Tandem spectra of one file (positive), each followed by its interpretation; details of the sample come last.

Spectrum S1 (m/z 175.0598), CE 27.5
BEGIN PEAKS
133.101   6
127.039   6 <C6H7O3+ (loss of CH4O2)>
119.085   7
115.039   7 <C5H7O3+ (loss of C2H4O2)>
105.070   4
98.984   10
97.029   6 <C5H5O2+ (loss of C2H6O3)>
91.055   3
85.029   100 <C4H5O2+ (loss of C3H6O3)>
55.019   4
END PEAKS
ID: Ion formula C7H11O5+; adduct and structure open. Confidence 1.00.
Chance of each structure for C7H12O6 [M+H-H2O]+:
24% CC(=O)OC1C(CO)OC(O)C1O
20% CC(=O)OC1C(O)OC(CO)C1O
6% CC(=O)OC1OC(CO)C(O)C1O
50% not listed

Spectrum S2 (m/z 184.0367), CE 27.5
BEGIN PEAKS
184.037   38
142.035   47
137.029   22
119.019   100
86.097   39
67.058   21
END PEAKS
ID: No annotation.

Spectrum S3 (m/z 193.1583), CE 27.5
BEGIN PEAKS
193.159   32 <precursor>
175.148   56 <C13H19+ (loss of H2O)>
161.060   39
135.117   60 <C10H15+ (loss of C3H6O)>
133.101   100 <C10H13+ (loss of C3H8O)>
133.065   31
119.086   30 <C9H11+ (loss of C4H10O)>
109.101   18 <C8H13+ (loss of C5H8O)>
107.086   30 <C8H11+ (loss of C5H10O)>
105.070   47 <C8H9+ (loss of C5H12O)>
END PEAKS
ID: Ion C13H21O+, likely [M+H]+ of C13H20O; structure open. Confidence 0.77.
Chance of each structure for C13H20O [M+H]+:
9% Ionone, CC(=O)C=CC1C(C)=CCCC1(C)C
5% 1-(3-methyl-6-prop-1-en-2-ylcyclohex-2-en-1-yl)propan-2-one, C=C(C)C1CCC(C)=CC1CC(C)=O
4% pseudoionone, CC(=O)C=CC=C(C)CCC=C(C)C
82% not listed

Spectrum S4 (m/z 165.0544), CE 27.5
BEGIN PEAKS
148.047   3
147.044   100 <C9H7O2+ (loss of H2O)>
119.049   44 <C8H7O+ (loss of CH2O2)>
91.055   20 <C7H7+ (loss of C2H2O3)>
END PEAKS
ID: Level 2: p-coumaric acid | C9H8O3 | [M+H]+ | O=C(O)C=Cc1ccc(O)cc1 The spectrum does not separate it from 3-hydroxycinnamic acid (O=C(O)C=Cc1cccc(O)c1).

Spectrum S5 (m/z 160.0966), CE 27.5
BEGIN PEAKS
160.097   100 <precursor>
142.086   34 <C7H12NO2+ (loss of H2O)>
116.047   21
114.091   94 <C6H12NO+ (loss of CH2O2)>
100.076   11 <C5H10NO+ (loss of C2H4O2)>
96.081   87 <C6H10N+ (loss of CH2O2 + H2O)>
82.066   15 <C5H8N+ (loss of C2H6O3)>
70.066   24 <C4H8N+ (loss of C3H6O3)>
69.071   17 <C5H9+ (loss of C2H5NO3)>
55.055   18 <C4H7+>
END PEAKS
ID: Ion C7H14NO3+, likely [M+H]+ of C7H13NO3; structure open. Confidence 0.94.

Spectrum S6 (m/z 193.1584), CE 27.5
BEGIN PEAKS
193.158   90 <precursor>
175.148   46 <C13H19+ (loss of H2O)>
135.117   38 <C10H15+ (loss of C3H6O)>
133.101   29 <C10H13+ (loss of C3H8O)>
119.086   27 <C9H11+ (loss of C4H10O)>
109.065   100 <C7H9O+ (loss of C6H12)>
107.086   34 <C8H11+ (loss of C5H10O)>
95.049   30 <C6H7O+ (loss of C7H14)>
93.070   29 <C7H9+>
69.071   28 <C5H9+>
END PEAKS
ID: Ion formula C13H21O+; adduct and structure open. Confidence 1.00.
Chance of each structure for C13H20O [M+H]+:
39% Ionone, CC(=O)C=CC1C(C)=CCCC1(C)C
10% pseudoionone, CC(=O)C=CC=C(C)CCC=C(C)C
4% 7-methyl-4-propan-2-yl-1,3,3a,4,5,7a-hexahydroinden-2-one, CC1=CCC(C(C)C)C2CC(=O)CC12
47% not listed

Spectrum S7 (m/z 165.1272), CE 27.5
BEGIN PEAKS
165.127   60 <precursor>
147.117   69 <C11H15+ (loss of H2O)>
147.044   25
121.101   43 <C9H13+ (loss of C2H4O)>
119.086   100 <C9H11+ (loss of C2H6O)>
105.070   45 <C8H9+ (loss of C3H8O)>
93.070   42 <C7H9+ (loss of C4H8O)>
91.055   51 <C7H7+ (loss of C4H10O)>
81.070   52 <C6H9+ (loss of C5H8O)>
79.055   24 <C6H7+ (loss of C5H10O)>
END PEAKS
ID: Ion formula C11H17O+; adduct and structure open. Confidence 1.00.

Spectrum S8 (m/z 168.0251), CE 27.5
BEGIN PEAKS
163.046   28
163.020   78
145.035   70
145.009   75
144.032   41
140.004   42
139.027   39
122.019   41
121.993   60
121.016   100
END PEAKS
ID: No annotation.

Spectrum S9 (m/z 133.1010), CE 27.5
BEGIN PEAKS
133.101   100 <precursor>
131.085   7
118.078   6
117.070   5 <C9H9+ (loss of CH4)>
105.070   66 <C8H9+ (loss of C2H4)>
103.054   5 <C8H7+ (loss of C2H6)>
91.055   21 <C7H7+ (loss of C3H6)>
79.055   6 <C6H7+ (loss of C4H6)>
71.050   5
53.039   6 <C4H5+ (loss of C6H8)>
END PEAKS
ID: Ion formula C10H13+; adduct and structure open. Confidence 1.00.

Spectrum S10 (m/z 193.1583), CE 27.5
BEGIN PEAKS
193.158   100 <precursor>
175.148   47 <C13H19+ (loss of H2O)>
137.096   50 <C9H13O+ (loss of C4H8)>
135.117   62 <C10H15+ (loss of C3H6O)>
133.101   78 <C10H13+ (loss of C3H8O)>
109.101   85 <C8H13+ (loss of C5H8O)>
107.086   62 <C8H11+ (loss of C5H10O)>
95.086   53 <C7H11+ (loss of C6H10O)>
93.070   57 <C7H9+>
55.055   70 <C4H7+>
END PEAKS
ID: Ion formula C13H21O+; adduct and structure open. Confidence 1.00.
Chance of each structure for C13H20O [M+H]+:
12% Ionone, CC(=O)C=CC1C(C)=CCCC1(C)C
88% not listed

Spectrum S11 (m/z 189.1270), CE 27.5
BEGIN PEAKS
189.127   100 <precursor>
171.117   55 <C13H15+ (loss of H2O)>
159.117   11 <C12H15+ (loss of CH2O)>
156.093   39 <C12H12+•>
147.117   11 <C11H15+ (loss of C2H2O)>
145.101   14 <C11H13+ (loss of C2H4O)>
141.070   7 <C11H9+ (loss of C2H8O)>
131.085   7 <C10H11+ (loss of C3H6O)>
119.086   13 <C9H11+ (loss of C4H6O)>
105.070   11 <C8H9+ (loss of C5H8O)>
END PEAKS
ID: Ion formula C13H17O+; adduct and structure open. Confidence 1.00.

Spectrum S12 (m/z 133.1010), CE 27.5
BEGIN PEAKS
133.101   100 <precursor>
131.086   6
118.078   5 <C9H10+•>
117.070   4 <C9H9+ (loss of CH4)>
115.054   4
105.070   41 <C8H9+ (loss of C2H4)>
93.070   3 <C7H9+ (loss of C3H4)>
91.055   12 <C7H7+ (loss of C3H6)>
79.055   4 <C6H7+ (loss of C4H6)>
53.039   2 <C4H5+ (loss of C6H8)>
END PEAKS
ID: Ion formula C10H13+; adduct and structure open. Confidence 1.00.

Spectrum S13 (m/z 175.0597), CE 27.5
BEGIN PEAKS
133.101   13
127.039   6 <C6H7O3+ (loss of CH4O2)>
119.086   13
115.039   8 <C5H7O3+ (loss of C2H4O2)>
105.070   6
98.984   12
97.029   7 <C5H5O2+ (loss of C2H6O3)>
91.055   4
85.029   100 <C4H5O2+ (loss of C3H6O3)>
69.034   4
END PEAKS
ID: Ion formula C7H11O5+; adduct and structure open. Confidence 1.00.
Chance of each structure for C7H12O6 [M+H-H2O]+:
24% CC(=O)OC1C(CO)OC(O)C1O
20% CC(=O)OC1C(O)OC(CO)C1O
6% CC(=O)OC1OC(CO)C(O)C1O
50% not listed

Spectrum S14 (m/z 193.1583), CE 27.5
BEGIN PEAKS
193.158   53 <precursor>
137.096   11 <C9H13O+ (loss of C4H8)>
135.117   18 <C10H15+ (loss of C3H6O)>
133.101   12 <C10H13+ (loss of C3H8O)>
109.101   36 <C8H13+ (loss of C5H8O)>
107.086   14 <C8H11+ (loss of C5H10O)>
99.081   100 <C6H11O+ (loss of C7H10)>
93.070   13 <C7H9+>
85.065   17 <C5H9O+>
67.055   15 <C5H7+>
END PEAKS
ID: Ion C13H21O+, likely [M+H]+ of C13H20O; structure open. Confidence 0.76.
Chance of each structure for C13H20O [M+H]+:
13% Ionone, CC(=O)C=CC1C(C)=CCCC1(C)C
13% pseudoionone, CC(=O)C=CC=C(C)CCC=C(C)C
3% Edulan II, CC1CC=C2C(C)(C)CC=CC2(C)O1
71% not listed

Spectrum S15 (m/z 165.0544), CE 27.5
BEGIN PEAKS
165.054   3 <precursor>
148.047   2
147.044   100 <C9H7O2+ (loss of H2O)>
142.035   2
123.044   2 <C7H7O2+ (loss of C2H2O)>
119.049   40 <C8H7O+ (loss of CH2O2)>
119.019   2
91.055   17 <C7H7+ (loss of C2H2O3)>
END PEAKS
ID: [M+H]+ of p-coumaric acid (C9H8O3); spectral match. O=C(O)C=Cc1ccc(O)cc1 Could also be 3-hydroxycinnamic acid (O=C(O)C=Cc1cccc(O)c1).

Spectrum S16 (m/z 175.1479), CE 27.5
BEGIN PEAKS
175.148   100 <precursor>
147.117   12 <C11H15+ (loss of C2H4)>
133.101   69 <C10H13+ (loss of C3H6)>
119.086   82 <C9H11+ (loss of C4H8)>
105.070   31 <C8H9+ (loss of C5H10)>
95.086   9 <C7H11+ (loss of C6H8)>
91.055   9 <C7H7+ (loss of C6H12)>
81.070   12 <C6H9+ (loss of C7H10)>
69.071   21 <C5H9+>
55.055   9 <C4H7+>
END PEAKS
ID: Ion formula C13H19+; adduct and structure open. Confidence 1.00.
Chance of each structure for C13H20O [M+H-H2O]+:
12% 2,5,5-trimethyl-1,3,6,7-tetrahydronaphthalen-2-ol, CC1(O)CC=C2C(=CCCC2(C)C)C1
3% CC1=CC2=CC(O)CC(C)(C)C2CC1 (in silico)
85% not listed

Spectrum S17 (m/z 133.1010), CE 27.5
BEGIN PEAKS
133.101   100 <precursor>
131.085   5
118.078   5
117.070   5 <C9H9+ (loss of CH4)>
115.054   3
105.070   49 <C8H9+ (loss of C2H4)>
93.070   4 <C7H9+ (loss of C3H4)>
91.055   14 <C7H7+ (loss of C3H6)>
79.055   4 <C6H7+ (loss of C4H6)>
53.039   3 <C4H5+ (loss of C6H8)>
END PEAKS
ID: Ion formula C10H13+; adduct and structure open. Confidence 1.00.

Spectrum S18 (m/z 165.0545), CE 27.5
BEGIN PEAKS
165.055   3 <precursor>
148.047   3
147.044   100 <C9H7O2+ (loss of H2O)>
142.035   3
123.044   3 <C7H7O2+ (loss of C2H2O)>
119.049   40 <C8H7O+ (loss of CH2O2)>
119.019   3
95.050   2 <C6H7O+ (loss of C3H2O2)>
91.055   18 <C7H7+ (loss of C2H2O3)>
END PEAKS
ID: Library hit: p-coumaric acid; C9H8O3; [M+H]+; O=C(O)C=Cc1ccc(O)cc1. Ambiguous: 3-hydroxycinnamic acid (O=C(O)C=Cc1cccc(O)c1) fits too.

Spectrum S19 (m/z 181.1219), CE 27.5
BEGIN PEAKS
181.122   40 <precursor>
163.111   91 <C11H15O+ (loss of H2O)>
134.996   17
125.060   100 <C7H9O2+ (loss of C4H8)>
116.986   19
98.976   15
97.065   31 <C6H9O+ (loss of C5H8O)>
95.049   18 <C6H7O+ (loss of C5H10O)>
83.050   53 <C5H7O+ (loss of C6H10O)>
57.071   27 <C4H9+>
END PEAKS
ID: Ion formula C11H17O2+; adduct and structure open. Confidence 1.00.

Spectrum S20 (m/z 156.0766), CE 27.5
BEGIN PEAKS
156.077   14 <precursor>
111.075   2
110.071   100 <C5H8N3+ histidine immonium>
95.061   7 <C5H7N2+ (loss of CH3NO2)>
93.045   6 <C5H5N2+ (loss of CH5NO2)>
83.061   8 <C4H7N2+ from *Cc1c[nH]cn1>
82.053   2
END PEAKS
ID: Level 2: histidine | C6H9N3O2 | [M+H]+ | n1c[nH]cc1CC(N)C(=O)O.

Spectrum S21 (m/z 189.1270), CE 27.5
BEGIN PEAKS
189.127   100 <precursor>
174.104   6 <C12H14O+•>
171.117   55 <C13H15+ (loss of H2O)>
159.117   13 <C12H15+ (loss of CH2O)>
156.093   39 <C12H12+•>
147.117   9 <C11H15+ (loss of C2H2O)>
145.101   15 <C11H13+ (loss of C2H4O)>
133.101   7 <C10H13+ (loss of C3H4O)>
119.085   12 <C9H11+ (loss of C4H6O)>
105.070   9 <C8H9+ (loss of C5H8O)>
END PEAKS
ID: Ion formula C13H17O+; adduct and structure open. Confidence 1.00.

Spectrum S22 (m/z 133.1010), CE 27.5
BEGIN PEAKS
133.101   100 <precursor>
131.085   5
118.078   6 <C9H10+•>
117.070   4 <C9H9+ (loss of CH4)>
115.054   3
105.070   35 <C8H9+ (loss of C2H4)>
103.054   2 <C8H7+ (loss of C2H6)>
93.070   4 <C7H9+ (loss of C3H4)>
91.055   14 <C7H7+ (loss of C3H6)>
79.055   4 <C6H7+ (loss of C4H6)>
END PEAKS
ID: Ion formula C10H13+; adduct and structure open. Confidence 1.00.

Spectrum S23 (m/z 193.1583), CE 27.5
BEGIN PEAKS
193.159   29 <precursor>
175.148   73 <C13H19+ (loss of H2O)>
161.060   17
135.117   69 <C10H15+ (loss of C3H6O)>
133.101   100 <C10H13+ (loss of C3H8O)>
119.086   41 <C9H11+ (loss of C4H10O)>
107.086   36 <C8H11+ (loss of C5H10O)>
105.070   28 <C8H9+ (loss of C5H12O)>
95.086   25 <C7H11+ (loss of C6H10O)>
93.070   18 <C7H9+>
END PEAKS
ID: Ion C13H21O+, likely [M+H]+ of C13H20O; structure open. Confidence 0.77.
Chance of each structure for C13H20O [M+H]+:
9% Ionone, CC(=O)C=CC1C(C)=CCCC1(C)C
5% 1-(3-methyl-6-prop-1-en-2-ylcyclohex-2-en-1-yl)propan-2-one, C=C(C)C1CCC(C)=CC1CC(C)=O
4% pseudoionone, CC(=O)C=CC=C(C)CCC=C(C)C
82% not listed

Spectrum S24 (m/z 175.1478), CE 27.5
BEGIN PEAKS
175.148   100 <precursor>
147.117   9 <C11H15+ (loss of C2H4)>
133.101   68 <C10H13+ (loss of C3H6)>
119.086   69 <C9H11+ (loss of C4H8)>
105.070   21 <C8H9+ (loss of C5H10)>
95.086   6 <C7H11+ (loss of C6H8)>
91.055   8 <C7H7+ (loss of C6H12)>
81.070   7 <C6H9+ (loss of C7H10)>
69.071   17 <C5H9+>
55.055   6 <C4H7+>
END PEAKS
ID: Ion formula C13H19+; adduct and structure open. Confidence 1.00.
Chance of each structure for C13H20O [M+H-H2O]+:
12% 2,5,5-trimethyl-1,3,6,7-tetrahydronaphthalen-2-ol, CC1(O)CC=C2C(=CCCC2(C)C)C1
3% CC1=CC2=CC(O)CC(C)(C)C2CC1 (in silico)
85% not listed

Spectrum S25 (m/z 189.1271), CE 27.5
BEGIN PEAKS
189.127   77 <precursor>
174.104   12 <C12H14O+•>
171.117   11 <C13H15+ (loss of H2O)>
161.132   11 <C12H17+ (loss of CO)>
147.080   82 <C10H11O+ (loss of C3H6)>
131.085   13 <C10H11+ (loss of C3H6O)>
119.086   100 <C9H11+ (loss of C4H6O)>
105.070   13 <C8H9+ (loss of C5H8O)>
91.055   11 <C7H7+ (loss of C6H10O)>
84.081   10
END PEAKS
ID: Formula only (level 4): ion C13H17O+; adduct uncertain.

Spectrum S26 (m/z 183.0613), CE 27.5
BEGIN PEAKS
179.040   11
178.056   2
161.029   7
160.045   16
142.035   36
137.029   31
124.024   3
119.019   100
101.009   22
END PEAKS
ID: Unknown.

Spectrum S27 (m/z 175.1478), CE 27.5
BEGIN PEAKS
175.148   100 <precursor>
147.117   9 <C11H15+ (loss of C2H4)>
133.101   63 <C10H13+ (loss of C3H6)>
119.086   77 <C9H11+ (loss of C4H8)>
105.070   22 <C8H9+ (loss of C5H10)>
95.086   6 <C7H11+ (loss of C6H8)>
91.055   11 <C7H7+ (loss of C6H12)>
81.070   5 <C6H9+ (loss of C7H10)>
69.071   19 <C5H9+>
55.055   7 <C4H7+>
END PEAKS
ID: Ion formula C13H19+; adduct and structure open. Confidence 1.00.
Chance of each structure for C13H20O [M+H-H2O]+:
12% 2,5,5-trimethyl-1,3,6,7-tetrahydronaphthalen-2-ol, CC1(O)CC=C2C(=CCCC2(C)C)C1
3% CC1=CC2=CC(O)CC(C)(C)C2CC1 (in silico)
85% not listed

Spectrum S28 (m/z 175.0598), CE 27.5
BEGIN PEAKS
133.101   11
127.039   7 <C6H7O3+ (loss of CH4O2)>
119.086   15
115.039   9 <C5H7O3+ (loss of C2H4O2)>
105.070   7
98.985   17
97.029   7 <C5H5O2+ (loss of C2H6O3)>
91.055   5
85.029   100 <C4H5O2+ (loss of C3H6O3)>
69.034   5 <C4H5O+>
END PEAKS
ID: Ion formula C7H11O5+; adduct and structure open. Confidence 1.00.
Chance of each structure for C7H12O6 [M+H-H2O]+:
24% CC(=O)OC1C(CO)OC(O)C1O
20% CC(=O)OC1C(O)OC(CO)C1O
6% CC(=O)OC1OC(CO)C(O)C1O
50% not listed

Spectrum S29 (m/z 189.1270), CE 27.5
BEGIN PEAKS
189.127   100 <precursor>
174.104   6 <C12H14O+•>
171.117   56 <C13H15+ (loss of H2O)>
159.117   12 <C12H15+ (loss of CH2O)>
156.093   41 <C12H12+•>
147.117   9 <C11H15+ (loss of C2H2O)>
145.101   16 <C11H13+ (loss of C2H4O)>
141.070   7 <C11H9+ (loss of C2H8O)>
119.086   13 <C9H11+ (loss of C4H6O)>
105.070   9 <C8H9+ (loss of C5H8O)>
END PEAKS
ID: Ion formula C13H17O+; adduct and structure open. Confidence 1.00.

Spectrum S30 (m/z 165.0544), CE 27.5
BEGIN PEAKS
165.054   2 <precursor>
148.047   3
147.044   100 <C9H7O2+ (loss of H2O)>
142.035   5
123.044   4 <C7H7O2+ (loss of C2H2O)>
120.081   3
119.049   39 <C8H7O+ (loss of CH2O2)>
119.019   5
95.050   2 <C6H7O+ (loss of C3H2O2)>
91.055   17 <C7H7+ (loss of C2H2O3)>
END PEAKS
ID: Level 2: p-coumaric acid | C9H8O3 | [M+H]+ | O=C(O)C=Cc1ccc(O)cc1 The spectrum does not separate it from 3-hydroxycinnamic acid (O=C(O)C=Cc1cccc(O)c1).

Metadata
Organism listed for the study: Pithecellobium dulce
MS platform: Q Exactive
Study: Reference metabolome of Pithecellobium dulce, several tissues, redundant spectra removed
